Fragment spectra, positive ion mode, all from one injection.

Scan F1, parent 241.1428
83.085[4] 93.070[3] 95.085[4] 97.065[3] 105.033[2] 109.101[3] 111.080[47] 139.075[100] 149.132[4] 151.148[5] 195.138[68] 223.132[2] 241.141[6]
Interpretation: The ion is C13H21O4+. (p = 0.99). Eluted at 203 s.
Annotated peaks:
  111.080 = C7H11O+
  139.075 = C8H11O2+
  151.148 = C11H19+ loss of C2H2O4
  195.138 = C12H19O2+ loss of CH2O2
  241.141 = C13H21O4+ (precursor)

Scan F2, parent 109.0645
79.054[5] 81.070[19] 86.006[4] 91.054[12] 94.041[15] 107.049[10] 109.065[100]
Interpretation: The ion is C7H9O+. Likely class: Phenols. (p = 1.00). Eluted at 224 s.
Annotated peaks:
  79.054 = C6H7+ loss of CH2O
  81.070 = C6H9+ loss of CO
  91.054 = C7H7+ loss of H2O
  94.041 = C6H6O+•
  109.065 = C7H9O+ (precursor)

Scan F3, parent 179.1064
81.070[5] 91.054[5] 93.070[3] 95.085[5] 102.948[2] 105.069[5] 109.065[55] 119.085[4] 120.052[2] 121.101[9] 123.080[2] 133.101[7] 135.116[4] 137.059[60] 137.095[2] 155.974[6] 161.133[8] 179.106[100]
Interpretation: The ion is C11H15O2+. (p = 1.00). Eluted at 223 s.
Annotated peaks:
  81.070 = C6H9+ loss of C5H6O2
  91.054 = C7H7+ loss of C4H8O2
  93.070 = C7H9+ loss of C4H6O2
  95.085 = C7H11+ loss of C4H4O2
  105.069 = C8H9+ loss of C3H6O2
  109.065 = C7H9O+ loss of C4H6O
  119.085 = C9H11+ loss of C2H4O2
  121.101 = C9H13+ loss of C2H2O2
  133.101 = C10H13+ loss of CH2O2
  135.116 = C10H15+ loss of CO2
  137.059 = C8H9O2+ loss of C3H6
  179.106 = C11H15O2+ (precursor)

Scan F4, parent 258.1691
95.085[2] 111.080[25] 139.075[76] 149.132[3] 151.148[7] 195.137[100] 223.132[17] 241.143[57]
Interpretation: The ion is C13H24NO4+. (p = 1.00). Eluted at 202 s.
Annotated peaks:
  111.080 = C7H11O+
  139.075 = C8H11O2+
  151.148 = C11H19+
  195.137 = C12H19O2+ loss of CH5NO2
  223.132 = C13H19O3+ loss of H2O + NH3
  241.143 = C13H21O4+ loss of NH3

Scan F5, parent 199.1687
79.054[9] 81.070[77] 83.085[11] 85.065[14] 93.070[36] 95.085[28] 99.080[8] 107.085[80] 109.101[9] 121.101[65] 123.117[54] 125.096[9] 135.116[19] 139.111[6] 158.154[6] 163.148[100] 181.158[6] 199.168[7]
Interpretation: C12H23O2+; most likely C12H22O2 as [M+H]+. No structure assigned. (p = 0.83). Eluted at 231 s.
Annotated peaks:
  79.054 = C6H7+
  81.070 = C6H9+
  83.085 = C6H11+
  85.065 = C5H9O+
  93.070 = C7H9+
  95.085 = C7H11+
  99.080 = C6H11O+
  107.085 = C8H11+ loss of C4H12O2
  109.101 = C8H13+ loss of C4H10O2
  121.101 = C9H13+ loss of C3H10O2
  123.117 = C9H15+ loss of C3H8O2
  125.096 = C8H13O+ loss of C4H10O
  135.116 = C10H15+ loss of C2H8O2
  139.111 = C9H15O+ loss of C3H8O
  163.148 = C12H19+ loss of 2 H2O
  181.158 = C12H21O+ loss of H2O
  199.168 = C12H23O2+ (precursor)

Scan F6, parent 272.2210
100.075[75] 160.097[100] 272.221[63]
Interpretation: C15H30NO3+; most likely C15H29NO3 as [M+H]+. No structure assigned. (p = 0.96). Eluted at 201 s.
Annotated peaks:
  100.075 = C5H10NO+
  160.097 = C7H14NO3+
  272.221 = C15H30NO3+ (precursor)

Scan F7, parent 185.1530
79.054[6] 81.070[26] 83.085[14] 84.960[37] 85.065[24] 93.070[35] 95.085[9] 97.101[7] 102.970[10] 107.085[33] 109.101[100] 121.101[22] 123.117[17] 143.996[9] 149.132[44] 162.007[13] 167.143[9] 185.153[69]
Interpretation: C11H21O2+; most likely C11H20O2 as [M+H]+. No structure assigned. (p = 0.91). Eluted at 209 s.
Annotated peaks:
  79.054 = C6H7+
  81.070 = C6H9+
  83.085 = C6H11+
  85.065 = C5H9O+
  93.070 = C7H9+ loss of C4H12O2
  95.085 = C7H11+ loss of C4H10O2
  97.101 = C7H13+ loss of C4H8O2
  107.085 = C8H11+ loss of C3H10O2
  109.101 = C8H13+ loss of C3H8O2
  121.101 = C9H13+ loss of C2H8O2
  123.117 = C9H15+ loss of C2H6O2
  149.132 = C11H17+ loss of 2 H2O
  167.143 = C11H19O+ loss of H2O
  185.153 = C11H21O2+ (precursor)

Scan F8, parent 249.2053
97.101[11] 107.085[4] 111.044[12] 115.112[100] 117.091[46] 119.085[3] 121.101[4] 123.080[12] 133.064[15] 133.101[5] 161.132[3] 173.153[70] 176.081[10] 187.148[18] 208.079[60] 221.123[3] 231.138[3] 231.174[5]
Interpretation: C13H29O4+; most likely C13H28O4 as [M+H]+. No structure assigned. Likely class: Organooxygen compounds. (p = 0.97). Eluted at 226 s.
Annotated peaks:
  97.101 = C7H13+
  115.112 = C7H15O+
  117.091 = C6H13O2+
  121.101 = C9H13+
  123.080 = C8H11O+
  133.101 = C10H13+
  173.153 = C10H21O2+ loss of C3H8O2
Ranked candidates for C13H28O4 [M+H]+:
  Tri(propylene glycol) butyl ether, CCCCOCC(C)OCC(C)OCC(C)O (0.18)
  2-[2-(2-butoxypropoxy)propoxy]propan-1-ol, CCCCOC(C)COC(C)COC(C)CO (0.05)
  3-[3-(3-butoxypropoxy)propoxy]propan-1-ol, CCCCOCCCOCCCOCCCO (0.04)
  other (0.73)

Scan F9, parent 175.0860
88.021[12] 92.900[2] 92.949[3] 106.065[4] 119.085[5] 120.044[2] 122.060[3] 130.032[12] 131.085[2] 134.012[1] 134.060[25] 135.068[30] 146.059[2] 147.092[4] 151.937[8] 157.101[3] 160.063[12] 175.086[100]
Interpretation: The ion is C10H11N2O+. (p = 0.99). Eluted at 209 s.
Annotated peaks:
  106.065 = C7H8N+ loss of C3H3NO
  119.085 = C9H11+ loss of CN2O
  120.044 = C7H6NO+ loss of C3H5N
  122.060 = C7H8NO+ loss of C3H3N
  134.060 = C8H8NO+ loss of C2H3N
  135.068 = C8H9NO+•
  146.059 = C9H8NO+ loss of CH3N
  147.092 = C9H11N2+ loss of CO
  160.063 = C9H8N2O+•
  175.086 = C10H11N2O+ (precursor)

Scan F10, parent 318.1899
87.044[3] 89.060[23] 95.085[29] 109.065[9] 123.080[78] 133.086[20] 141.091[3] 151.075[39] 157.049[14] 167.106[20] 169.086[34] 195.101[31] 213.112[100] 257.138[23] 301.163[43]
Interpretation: C15H28NO6+; most likely C15H24O6 as [M+NH4]+. No structure assigned. (p = 0.86). Eluted at 216 s.
Annotated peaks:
  89.060 = C4H9O2+
  95.085 = C7H11+
  109.065 = C7H9O+
  123.080 = C8H11O+
  133.086 = C6H13O3+
  151.075 = C9H11O2+
  157.049 = C7H9O4+
  167.106 = C10H15O2+
  169.086 = C9H13O3+
  213.112 = C11H17O4+
  257.138 = C13H21O5+ loss of C2H7NO
  301.163 = C15H25O6+ loss of NH3

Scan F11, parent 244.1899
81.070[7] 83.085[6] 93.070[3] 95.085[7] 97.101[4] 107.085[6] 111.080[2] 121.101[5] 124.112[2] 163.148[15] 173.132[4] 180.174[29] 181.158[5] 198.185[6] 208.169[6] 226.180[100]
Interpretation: C13H26NO3+; most likely C13H25NO3 as [M+H]+. No structure assigned. Likely class: Fatty Acyls. (p = 0.99). Eluted at 204 s.
Annotated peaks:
  81.070 = C6H9+
  83.085 = C6H11+
  95.085 = C7H11+
  97.101 = C7H13+
  107.085 = C8H11+
  121.101 = C9H13+
  163.148 = C12H19+ loss of CH7NO3
  180.174 = C12H22N+ loss of CH2O2 + H2O
  181.158 = C12H21O+ loss of CH5NO2
  198.185 = C12H24NO+ loss of CH2O2
  208.169 = C13H22NO+ loss of 2 H2O
  226.180 = C13H24NO2+ loss of H2O
Ranked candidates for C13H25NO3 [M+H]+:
  13-amino-13-oxotridecanoic acid, NC(=O)CCCCCCCCCCCC(=O)O (in silico) (0.21)
  other (0.79)

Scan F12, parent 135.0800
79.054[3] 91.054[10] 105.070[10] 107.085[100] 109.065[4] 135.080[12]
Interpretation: The ion is C9H11O+. (p = 1.00). Eluted at 224 s.
Annotated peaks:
  91.054 = C7H7+ loss of C2H4O
  105.070 = C8H9+ loss of CH2O
  107.085 = C8H11+ loss of CO
  135.080 = C9H11O+ (precursor)

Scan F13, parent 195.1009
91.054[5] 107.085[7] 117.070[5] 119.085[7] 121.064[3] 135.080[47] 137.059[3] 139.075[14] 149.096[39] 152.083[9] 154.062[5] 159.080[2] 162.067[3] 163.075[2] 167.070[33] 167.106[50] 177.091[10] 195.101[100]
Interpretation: C11H15O3+; most likely C11H14O3 as [M+H]+. No structure assigned. (p = 0.85). Eluted at 209 s.
Annotated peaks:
  91.054 = C7H7+
  107.085 = C8H11+ loss of C3H4O3
  117.070 = C9H9+ loss of C2H6O3
  119.085 = C9H11+ loss of C2H4O3
  121.064 = C8H9O+ loss of C3H6O2
  135.080 = C9H11O+ loss of C2H4O2
  137.059 = C8H9O2+ loss of C3H6O
  139.075 = C8H11O2+ loss of C3H4O
  149.096 = C10H13O+ loss of CH2O2
  152.083 = C9H12O2+•
  159.080 = C11H11O+ loss of 2 H2O
  163.075 = C10H11O2+ loss of CH4O
  167.070 = C9H11O3+ loss of C2H4
  167.106 = C10H15O2+ loss of CO
  177.091 = C11H13O2+ loss of H2O
  195.101 = C11H15O3+ (precursor)

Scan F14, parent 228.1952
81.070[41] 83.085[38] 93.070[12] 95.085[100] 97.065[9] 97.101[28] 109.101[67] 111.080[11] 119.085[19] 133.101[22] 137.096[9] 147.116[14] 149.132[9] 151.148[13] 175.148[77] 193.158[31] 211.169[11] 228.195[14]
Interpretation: The ion is C13H26NO2+. Likely class: Fatty Acyls. (p = 1.00). Eluted at 224 s.
Annotated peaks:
  81.070 = C6H9+
  83.085 = C6H11+
  93.070 = C7H9+
  95.085 = C7H11+
  97.065 = C6H9O+
  97.101 = C7H13+
  109.101 = C8H13+
  111.080 = C7H11O+
  119.085 = C9H11+
  133.101 = C10H13+ loss of C3H13NO2
  147.116 = C11H15+ loss of C2H11NO2
  149.132 = C11H17+ loss of C2H9NO2
  151.148 = C11H19+ loss of C2H7NO2
  175.148 = C13H19+ loss of 2 H2O + NH3
  193.158 = C13H21O+ loss of H2O + NH3
  211.169 = C13H23O2+ loss of NH3
  228.195 = C13H26NO2+ (precursor)

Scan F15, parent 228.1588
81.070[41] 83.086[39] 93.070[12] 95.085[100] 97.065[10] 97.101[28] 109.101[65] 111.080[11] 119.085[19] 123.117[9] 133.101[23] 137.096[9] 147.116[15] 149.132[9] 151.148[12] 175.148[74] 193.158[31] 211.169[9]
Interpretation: The ion is C12H22NO3+. (p = 0.97). Eluted at 222 s.
Annotated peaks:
  81.070 = C6H9+
  83.086 = C6H11+
  93.070 = C7H9+
  95.085 = C7H11+
  97.065 = C6H9O+
  97.101 = C7H13+
  109.101 = C8H13+
  111.080 = C7H11O+
  119.085 = C9H11+
  123.117 = C9H15+
  133.101 = C10H13+ loss of C2H9NO3
  137.096 = C9H13O+ loss of C3H9NO2
  147.116 = C11H15+ loss of CH7NO3
  149.132 = C11H17+ loss of CH5NO3
  151.148 = C11H19+ loss of CH3NO3

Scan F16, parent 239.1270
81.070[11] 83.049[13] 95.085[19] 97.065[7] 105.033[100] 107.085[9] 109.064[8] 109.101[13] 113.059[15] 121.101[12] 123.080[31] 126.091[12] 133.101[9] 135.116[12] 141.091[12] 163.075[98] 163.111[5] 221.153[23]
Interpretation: C13H19O4+; most likely C13H18O4 as [M+H]+. No structure assigned. (p = 0.97). Eluted at 212 s.
Annotated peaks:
  81.070 = C6H9+
  83.049 = C5H7O+
  95.085 = C7H11+
  97.065 = C6H9O+
  105.033 = C7H5O+
  107.085 = C8H11+
  109.064 = C7H9O+
  109.101 = C8H13+
  113.059 = C6H9O2+
  121.101 = C9H13+
  123.080 = C8H11O+
  133.101 = C10H13+
  135.116 = C10H15+
  141.091 = C8H13O2+ loss of C5H6O2
  163.075 = C10H11O2+ loss of C3H8O2
  163.111 = C11H15O+ loss of C2H4O3
Ranked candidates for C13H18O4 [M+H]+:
  1-(2-hydroxypropoxy)propan-2-yl benzoate, CC(O)COCC(C)OC(=O)c1ccccc1 (0.06)
  2-(2-hydroxypropoxy)propyl benzoate, CC(O)COC(C)COC(=O)c1ccccc1 (0.04)
  other (0.90)

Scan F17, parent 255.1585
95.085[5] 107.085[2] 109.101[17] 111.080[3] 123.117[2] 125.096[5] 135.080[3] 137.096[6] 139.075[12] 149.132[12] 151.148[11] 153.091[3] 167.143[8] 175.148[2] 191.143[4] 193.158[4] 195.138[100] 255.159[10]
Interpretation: The ion is C14H23O4+. (p = 0.99). Eluted at 230 s.
Annotated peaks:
  95.085 = C7H11+
  109.101 = C8H13+
  125.096 = C8H13O+
  137.096 = C9H13O+
  139.075 = C8H11O2+
  149.132 = C11H17+
  151.148 = C11H19+
  167.143 = C11H19O+ loss of C3H4O3
  191.143 = C13H19O+ loss of CH2O2 + H2O
  195.138 = C12H19O2+ loss of C2H4O2
  255.159 = C14H23O4+ (precursor)

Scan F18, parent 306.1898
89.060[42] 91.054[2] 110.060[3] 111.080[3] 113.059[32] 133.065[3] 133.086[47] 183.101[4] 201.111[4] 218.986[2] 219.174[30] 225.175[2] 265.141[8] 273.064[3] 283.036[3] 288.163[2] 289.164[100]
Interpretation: Best ion formula, uncertain: C14H28NO6+. (p = 0.80). Eluted at 200 s.
Annotated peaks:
  89.060 = C4H9O2+
  113.059 = C6H9O2+
  133.086 = C6H13O3+
  289.164 = C14H25O6+ loss of NH3

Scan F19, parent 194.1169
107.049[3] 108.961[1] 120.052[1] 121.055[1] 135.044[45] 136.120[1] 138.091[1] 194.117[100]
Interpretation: The ion is C11H16NO2+. (p = 0.99). Eluted at 212 s.
Annotated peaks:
  107.049 = C7H7O+ loss of C4H9NO
  135.044 = C8H7O2+ loss of C3H9N
  194.117 = C11H16NO2+ (precursor)

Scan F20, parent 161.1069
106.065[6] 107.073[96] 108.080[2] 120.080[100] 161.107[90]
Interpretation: The ion is C10H13N2+. Likely class: Organonitrogen compounds. (p = 1.00). Eluted at 214 s.
Annotated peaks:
  106.065 = C7H8N+ loss of C3H5N
  107.073 = C7H9N+•
  120.080 = C8H10N+ loss of C2H3N
  161.107 = C10H13N2+ (precursor)

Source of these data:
Organism or sample type: Homo sapiens
MS platform: Q Exactive
This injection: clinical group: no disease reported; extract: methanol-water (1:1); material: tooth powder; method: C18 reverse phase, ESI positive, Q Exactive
Data set: phase2 1000 teeth
